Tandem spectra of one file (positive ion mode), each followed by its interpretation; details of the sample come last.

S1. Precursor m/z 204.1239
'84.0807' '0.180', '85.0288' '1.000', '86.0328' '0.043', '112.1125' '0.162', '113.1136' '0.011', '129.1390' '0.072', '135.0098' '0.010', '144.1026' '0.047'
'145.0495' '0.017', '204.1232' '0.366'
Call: Composition C9H18NO4+; not identified further. It comes off at 0.3 min.
Assigned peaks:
84.0807 = C5H10N+
85.0288 = C4H5O2+
112.1125 = C7H14N+ (loss of C2H4O4)
144.1026 = C7H14NO2+ (loss of C2H4O2)
204.1232 = C9H18NO4+ precursor

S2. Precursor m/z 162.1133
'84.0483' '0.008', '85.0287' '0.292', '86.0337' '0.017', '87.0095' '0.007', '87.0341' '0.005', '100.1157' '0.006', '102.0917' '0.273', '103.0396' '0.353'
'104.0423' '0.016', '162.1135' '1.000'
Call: Composition C7H16NO3+; not identified further. Likely class: Organonitrogen compounds. It comes off at 0.4 min.
Assigned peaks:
85.0287 = C4H5O2+ (loss of C3H11NO)
102.0917 = C5H12NO+ (loss of C2H4O2)
103.0396 = C4H7O3+ (loss of C3H9N)
162.1135 = C7H16NO3+ precursor

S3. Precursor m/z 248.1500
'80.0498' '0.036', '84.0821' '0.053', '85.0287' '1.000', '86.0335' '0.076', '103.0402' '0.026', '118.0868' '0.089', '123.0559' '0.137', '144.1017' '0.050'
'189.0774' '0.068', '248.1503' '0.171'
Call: CAR 4:0;O, C11H21NO5, [M+H]+; acylcarnitine by its class-specific fragments. It comes off at 0.4 min.
Assigned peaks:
84.0821 = C5H10N+
85.0287 = C4H5O2+
118.0868 = C5H12NO2+
144.1017 = C7H14NO2+
189.0774 = C8H13O5+ (loss of C3H9N)
248.1503 = C11H22NO5+ precursor

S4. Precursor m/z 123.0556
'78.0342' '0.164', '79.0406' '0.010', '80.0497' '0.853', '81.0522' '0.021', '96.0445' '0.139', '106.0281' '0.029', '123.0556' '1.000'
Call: Composition C6H7N2O+; not identified further. Likely class: Pyridines and derivatives. It comes off at 0.4 min.
Assigned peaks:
78.0342 = C5H4N+ (loss of CH3NO)
80.0497 = C5H6N+ (loss of HNCO)
96.0445 = C5H6NO+ (loss of HCN)
123.0556 = C6H7N2O+ precursor

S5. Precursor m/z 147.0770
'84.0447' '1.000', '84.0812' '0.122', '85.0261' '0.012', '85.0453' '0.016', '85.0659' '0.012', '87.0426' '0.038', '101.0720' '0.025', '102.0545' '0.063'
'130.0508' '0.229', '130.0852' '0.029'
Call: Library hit: Glutamine; C5H10N2O3; [M+H]+; N=C(O)CCC(N)C(=O)O. No standard was run, so an isomer is possible. Compound class: Organic acids and derivatives / Carboxylic acids and derivatives. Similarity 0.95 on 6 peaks. It comes off at 0.4 min.
Assigned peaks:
84.0447 = C4H6NO+ (loss of CH5NO2)
101.0720 = C4H9N2O+ (loss of CH2O2)
102.0545 = C4H8NO2+ (loss of CH3NO)
130.0508 = C5H8NO3+ (loss of NH3)

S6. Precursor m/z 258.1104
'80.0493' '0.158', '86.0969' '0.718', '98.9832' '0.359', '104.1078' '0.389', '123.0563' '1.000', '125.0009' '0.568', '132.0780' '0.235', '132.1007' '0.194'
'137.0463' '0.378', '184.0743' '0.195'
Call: Composition C8H21NO6P+; not identified further. It comes off at 0.4 min.
Assigned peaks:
80.0493 = C5H6N+
86.0969 = C5H12N+
98.9832 = H4O4P+
104.1078 = C5H14NO+
125.0009 = C2H6O4P+
137.0463 = C7H7NO2+•
184.0743 = C5H15NO4P+ (loss of C3H6O2)

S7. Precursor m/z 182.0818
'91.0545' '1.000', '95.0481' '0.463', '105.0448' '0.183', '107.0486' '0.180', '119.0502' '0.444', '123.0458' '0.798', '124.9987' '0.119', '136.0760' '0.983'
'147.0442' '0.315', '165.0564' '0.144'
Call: Level 2: Tyrosine | C9H11NO3 | [M+H]+ | NC(Cc1ccc(O)cc1)C(=O)O. Class: Organic acids and derivatives > Carboxylic acids and derivatives. It comes off at 0.5 min.
Assigned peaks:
91.0545 = C7H7+ benzyl/tropylium
107.0486 = C7H7O+ hydroxybenzyl
119.0502 = C8H7O+ (loss of CH5NO2)
136.0760 = C8H10NO+ tyrosine immonium
147.0442 = C9H7O2+ (loss of H2O + NH3)

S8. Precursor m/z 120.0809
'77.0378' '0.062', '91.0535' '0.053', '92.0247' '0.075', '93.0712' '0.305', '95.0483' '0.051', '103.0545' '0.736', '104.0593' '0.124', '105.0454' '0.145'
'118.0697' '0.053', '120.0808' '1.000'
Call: Composition C8H10N+; not identified further. It comes off at 0.6 min.
Assigned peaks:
77.0378 = C6H5+ (loss of C2H5N)
91.0535 = C7H7+ (loss of CH3N)
93.0712 = C7H9+ (loss of HCN)
103.0545 = C8H7+ (loss of NH3)
120.0808 = C8H10N+ precursor

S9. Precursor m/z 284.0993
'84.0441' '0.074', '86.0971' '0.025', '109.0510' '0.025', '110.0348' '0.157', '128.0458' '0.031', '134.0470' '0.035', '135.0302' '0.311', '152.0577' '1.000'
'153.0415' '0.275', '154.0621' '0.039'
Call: Ion C10H14N5O5+, likely [M+H]+ of C10H13N5O5; structure open. Likely class: Purine nucleosides. It comes off at 0.7 min.
Assigned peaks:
84.0441 = C4H6NO+
110.0348 = C4H4N3O+
152.0577 = C5H6N5O+
153.0415 = C5H5N4O2+
Structure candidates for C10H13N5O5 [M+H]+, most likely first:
Guanosine, Nc1nc2c(ncn2C2OC(CO)C(O)C2O)c(=O)[nH]1: 42%
something else: 58%

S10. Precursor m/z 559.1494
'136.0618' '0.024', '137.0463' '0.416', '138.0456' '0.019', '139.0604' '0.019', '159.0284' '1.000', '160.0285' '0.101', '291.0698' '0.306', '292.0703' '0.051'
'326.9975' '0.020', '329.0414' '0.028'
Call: Composition C20H24N8NaO10+; not identified further. Likely class: Purine nucleosides. It comes off at 0.7 min.
Assigned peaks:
137.0463 = C5H5N4O+
Structure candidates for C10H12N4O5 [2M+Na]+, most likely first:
Inosine, O=c1nc[nH]c2c1ncn2C1OC(CO)C(O)C1O: 30%
something else: 70%

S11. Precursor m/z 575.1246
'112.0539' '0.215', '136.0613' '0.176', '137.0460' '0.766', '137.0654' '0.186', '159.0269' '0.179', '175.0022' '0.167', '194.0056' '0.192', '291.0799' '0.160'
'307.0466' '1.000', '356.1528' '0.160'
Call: Unknown. It comes off at 0.8 min.

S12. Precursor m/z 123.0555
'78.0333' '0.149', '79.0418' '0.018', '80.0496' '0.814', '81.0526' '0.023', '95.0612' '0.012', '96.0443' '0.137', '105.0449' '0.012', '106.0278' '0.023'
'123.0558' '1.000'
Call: C6H6N2O, seen as [M+H]+; assigned to Nicotinamide, NC(=O)c1cccnc1. Likely class: Pyridines and derivatives. It comes off at 0.9 min.
Assigned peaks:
78.0333 = C5H4N+ (loss of CH3NO)
80.0496 = C5H6N+ (loss of HNCO)
96.0443 = C5H6NO+ (loss of HCN)
123.0558 = C6H7N2O+ precursor
Structure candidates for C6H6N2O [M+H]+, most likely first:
Nicotinamide, NC(=O)c1cccnc1: 91%
something else: 9%

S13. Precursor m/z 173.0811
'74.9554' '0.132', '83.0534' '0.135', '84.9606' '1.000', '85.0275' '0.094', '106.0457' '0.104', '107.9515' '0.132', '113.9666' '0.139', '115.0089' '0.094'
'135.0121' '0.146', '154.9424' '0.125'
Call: Not annotated. It comes off at 1.1 min.

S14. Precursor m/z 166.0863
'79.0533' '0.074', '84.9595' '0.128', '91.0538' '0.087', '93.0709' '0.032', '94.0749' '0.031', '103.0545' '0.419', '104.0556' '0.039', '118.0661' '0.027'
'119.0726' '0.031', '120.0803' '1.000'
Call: C9H11NO2, seen as [M+H]+. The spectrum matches Phenylalanine, NC(Cc1ccccc1)C(=O)O (MSI level 2). Compound class: Carboxylic acids and derivatives. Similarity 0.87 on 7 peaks. It comes off at 1.2 min.
Assigned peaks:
79.0533 = C6H7+ (loss of C3H5NO2)
91.0538 = C7H7+ benzyl/tropylium
93.0709 = C7H9+ (loss of C2H3NO2)
103.0545 = C8H7+ (loss of CH5NO2)
118.0661 = C8H8N+ (loss of CH4O2)
120.0803 = C8H10N+ phenylalanine immonium

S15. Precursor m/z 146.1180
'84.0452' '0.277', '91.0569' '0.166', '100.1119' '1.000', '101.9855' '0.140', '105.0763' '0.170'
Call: Composition C7H16NO2+; not identified further. Likely class: Carboxylic acids and derivatives. It comes off at 1.2 min.
Assigned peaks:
84.0452 = C4H6NO+ (loss of C3H10O)
100.1119 = C6H14N+ (loss of CH2O2)

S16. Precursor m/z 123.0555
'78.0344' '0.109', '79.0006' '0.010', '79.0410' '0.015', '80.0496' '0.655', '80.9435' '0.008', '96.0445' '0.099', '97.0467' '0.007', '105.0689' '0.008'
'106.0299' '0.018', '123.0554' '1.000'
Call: C6H6N2O, seen as [M+H]+; assigned to Nicotinamide, NC(=O)c1cccnc1. Likely class: Pyridines and derivatives. It comes off at 1.4 min.
Assigned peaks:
78.0344 = C5H4N+ (loss of CH3NO)
80.0496 = C5H6N+ (loss of HNCO)
96.0445 = C5H6NO+ (loss of HCN)
123.0554 = C6H7N2O+ precursor
Structure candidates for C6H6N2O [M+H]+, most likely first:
Nicotinamide, NC(=O)c1cccnc1: 90%
something else: 10%

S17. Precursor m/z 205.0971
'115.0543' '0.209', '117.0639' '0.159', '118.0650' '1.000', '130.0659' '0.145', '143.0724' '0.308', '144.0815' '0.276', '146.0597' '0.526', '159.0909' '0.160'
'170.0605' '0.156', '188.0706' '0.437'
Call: Level 3: C11H12N2O2 | [M+H]+ | Tryptophan or isomer | NC(Cc1c[nH]c2ccccc12)C(=O)O. Compound class: Organoheterocyclic compounds > Indoles and derivatives. It comes off at 1.8 min.
Assigned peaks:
115.0543 = C9H7+ (loss of C2H6N2O2)
118.0650 = C8H8N+ (loss of C3H5NO2)
130.0659 = C9H8N+ (loss of C2H5NO2)
143.0724 = C10H9N+•
144.0815 = C10H10N+ (loss of CH3NO2)
146.0597 = C9H8NO+ (loss of C2H5NO)
159.0909 = C10H11N2+ (loss of CH2O2)
170.0605 = C11H8NO+ (loss of H2O + NH3)
188.0706 = C11H10NO2+ (loss of NH3)

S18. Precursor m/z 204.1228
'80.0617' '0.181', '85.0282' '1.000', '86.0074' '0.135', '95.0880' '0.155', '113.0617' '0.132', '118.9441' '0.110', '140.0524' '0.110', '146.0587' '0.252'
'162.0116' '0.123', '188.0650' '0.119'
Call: Composition C9H18NO4+; not identified further. It comes off at 2.3 min.
Assigned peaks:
85.0282 = C4H5O2+

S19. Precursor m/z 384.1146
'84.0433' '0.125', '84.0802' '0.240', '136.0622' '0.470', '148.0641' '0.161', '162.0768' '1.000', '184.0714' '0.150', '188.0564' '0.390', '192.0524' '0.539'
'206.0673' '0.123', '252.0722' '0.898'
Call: C14H17N5O8, [M+H]+: S-N6-succinyladenosine or an isomer (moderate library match). O=C(O)CC(Nc1ncnc2c1ncn2C1OC(CO)C(O)C1O)C(=O)O. Belongs to Purine nucleosides. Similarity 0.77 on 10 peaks. It comes off at 2.3 min.
Assigned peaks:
136.0622 = C5H6N5+
148.0641 = C8H8N2O+•
192.0524 = C7H6N5O2+

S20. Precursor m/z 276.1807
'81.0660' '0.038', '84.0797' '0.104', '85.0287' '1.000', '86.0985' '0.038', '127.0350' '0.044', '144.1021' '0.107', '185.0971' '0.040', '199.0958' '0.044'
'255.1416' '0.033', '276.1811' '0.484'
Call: CAR 6:0;O, C13H25NO5, [M+H]+; acylcarnitine by its class-specific fragments. It comes off at 2.3 min.
Assigned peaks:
85.0287 = C4H5O2+
144.1021 = C7H14NO2+
199.0958 = C10H15O4+ (loss of C3H11NO)
276.1811 = C13H26NO5+ precursor

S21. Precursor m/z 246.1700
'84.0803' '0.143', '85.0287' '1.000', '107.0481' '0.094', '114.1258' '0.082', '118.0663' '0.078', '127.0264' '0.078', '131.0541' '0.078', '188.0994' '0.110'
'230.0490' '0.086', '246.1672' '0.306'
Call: Composition C12H24NO4+; not identified further. It comes off at 2.5 min.
Assigned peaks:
84.0803 = C5H10N+
85.0287 = C4H5O2+
118.0663 = C8H8N+

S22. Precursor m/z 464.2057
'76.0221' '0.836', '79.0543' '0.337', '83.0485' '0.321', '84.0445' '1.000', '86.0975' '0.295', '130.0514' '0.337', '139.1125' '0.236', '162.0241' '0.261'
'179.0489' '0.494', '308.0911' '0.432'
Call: Ion C19H34N3O8S+, likely [M+H]+ of C19H33N3O8S; structure open. Likely class: Carboxylic acids and derivatives. It comes off at 2.5 min.
Assigned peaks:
76.0221 = C2H6NS+
79.0543 = C6H7+
83.0485 = C5H7O+
84.0445 = C4H6NO+
86.0975 = C5H12N+
139.1125 = C9H15O+
162.0241 = C8H6N2S+•
308.0911 = C10H18N3O6S+
Structure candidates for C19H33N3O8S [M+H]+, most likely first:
GSHNA, CCCCCC1OC(O)CC1SCC(NC(=O)CCC(N)C(=O)O)C(=O)NCC(=O)O: 30%
4-hydroxynonenal glutathione, CCCCCC(O)C(CC=O)SCC(NC(=O)CCC(N)C(=O)O)C(=O)NCC(=O)O: 21%
something else: 49%

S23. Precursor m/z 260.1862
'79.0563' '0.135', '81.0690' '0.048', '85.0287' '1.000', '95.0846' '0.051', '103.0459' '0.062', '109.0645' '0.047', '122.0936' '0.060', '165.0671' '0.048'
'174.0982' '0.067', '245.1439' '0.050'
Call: Composition C13H26NO4+; not identified further. Likely class: Fatty Acyls. It comes off at 2.6 min.
Assigned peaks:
81.0690 = C6H9+
85.0287 = C4H5O2+
95.0846 = C7H11+
109.0645 = C7H9O+

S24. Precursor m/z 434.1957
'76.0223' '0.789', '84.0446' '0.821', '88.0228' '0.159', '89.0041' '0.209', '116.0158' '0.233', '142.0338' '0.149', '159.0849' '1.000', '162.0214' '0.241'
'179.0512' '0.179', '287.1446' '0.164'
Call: Ion C18H32N3O7S+, likely [M+H]+ of C18H31N3O7S; structure open. Likely class: Carboxylic acids and derivatives. It comes off at 2.6 min.
Assigned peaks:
76.0223 = C2H6NS+
84.0446 = C4H6NO+
88.0228 = C3H6NS+
116.0158 = C4H6NOS+
142.0338 = C2H8NO6+
159.0849 = C8H15OS+
179.0512 = C8H9N3S+•
287.1446 = C13H23N2O3S+
Structure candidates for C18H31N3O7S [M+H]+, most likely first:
CCCCCC(=O)CCSCC(NC(=O)CCC(N)C(=O)O)C(=O)NCC(=O)O (in silico): 15%
CCCCCC(CC=O)SCC(NC(=O)CCC(N)C(=O)O)C(=O)NCC(=O)O: 11%
something else: 74%

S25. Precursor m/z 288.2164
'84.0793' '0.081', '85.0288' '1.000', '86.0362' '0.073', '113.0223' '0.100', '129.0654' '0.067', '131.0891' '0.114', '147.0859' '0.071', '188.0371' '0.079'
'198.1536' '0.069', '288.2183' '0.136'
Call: Composition C15H30NO4+; not identified further. Likely class: Fatty Acyls. It comes off at 2.7 min.
Assigned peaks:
85.0288 = C4H5O2+
288.2183 = C15H30NO4+ precursor

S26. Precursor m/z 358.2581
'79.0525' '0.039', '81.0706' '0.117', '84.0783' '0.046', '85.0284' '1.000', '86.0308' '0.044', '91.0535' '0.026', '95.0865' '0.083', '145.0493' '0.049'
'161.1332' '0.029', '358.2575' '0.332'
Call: Composition C19H36NO5+; not identified further. It comes off at 2.7 min.
Assigned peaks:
81.0706 = C6H9+
85.0284 = C4H5O2+
95.0865 = C7H11+
145.0493 = C6H9O4+
358.2575 = C19H36NO5+ precursor

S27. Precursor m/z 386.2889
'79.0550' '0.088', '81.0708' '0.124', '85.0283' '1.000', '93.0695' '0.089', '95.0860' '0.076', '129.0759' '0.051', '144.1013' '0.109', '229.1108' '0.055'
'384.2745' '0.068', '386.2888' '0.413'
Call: [M+H]+ of CAR 14:1;O, C21H39NO5 (rule-based lipid annotation). The places of the oxygens and of any double bond are not determined. It comes off at 2.9 min.
Assigned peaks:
79.0550 = C6H7+
81.0708 = C6H9+
85.0283 = C4H5O2+
93.0695 = C7H9+
95.0860 = C7H11+
144.1013 = C7H14NO2+
386.2888 = C21H40NO5+ precursor

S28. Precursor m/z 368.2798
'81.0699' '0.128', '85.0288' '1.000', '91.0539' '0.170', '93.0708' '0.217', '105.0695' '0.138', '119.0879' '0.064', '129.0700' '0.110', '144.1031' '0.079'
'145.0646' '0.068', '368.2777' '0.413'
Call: Composition C21H38NO4+; not identified further. Likely class: Fatty Acyls. It comes off at 3.0 min.
Assigned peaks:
81.0699 = C6H9+
85.0288 = C4H5O2+
91.0539 = C7H7+
93.0708 = C7H9+
105.0695 = C8H9+
129.0700 = C10H9+
144.1031 = C7H14NO2+
145.0646 = C10H9O+
368.2777 = C21H38NO4+ precursor

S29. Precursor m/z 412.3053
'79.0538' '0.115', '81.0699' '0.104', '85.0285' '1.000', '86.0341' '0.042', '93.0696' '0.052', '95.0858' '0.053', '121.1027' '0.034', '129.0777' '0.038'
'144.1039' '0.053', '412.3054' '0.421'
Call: Composition C23H42NO5+; not identified further. Likely class: Fatty Acyls. It comes off at 3.0 min.
Assigned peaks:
79.0538 = C6H7+
81.0699 = C6H9+
85.0285 = C4H5O2+
93.0696 = C7H9+
95.0858 = C7H11+
412.3054 = C23H42NO5+ precursor

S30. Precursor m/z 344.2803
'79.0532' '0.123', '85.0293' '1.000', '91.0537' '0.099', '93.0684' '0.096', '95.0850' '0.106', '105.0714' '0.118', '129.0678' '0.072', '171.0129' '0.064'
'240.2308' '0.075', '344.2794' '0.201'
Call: Composition C19H38NO4+; not identified further. Likely class: Fatty Acyls. It comes off at 3.0 min.
Assigned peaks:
85.0293 = C4H5O2+
91.0537 = C7H7+
95.0850 = C7H11+
344.2794 = C19H38NO4+ precursor

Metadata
Instrument: maXis
Study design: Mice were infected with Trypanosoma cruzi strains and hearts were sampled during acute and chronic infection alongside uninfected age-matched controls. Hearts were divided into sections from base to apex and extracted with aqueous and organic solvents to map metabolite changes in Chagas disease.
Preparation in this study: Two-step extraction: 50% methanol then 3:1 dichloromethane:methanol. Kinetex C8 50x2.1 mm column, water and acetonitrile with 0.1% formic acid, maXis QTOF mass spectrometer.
Run type: pooled QC
Title: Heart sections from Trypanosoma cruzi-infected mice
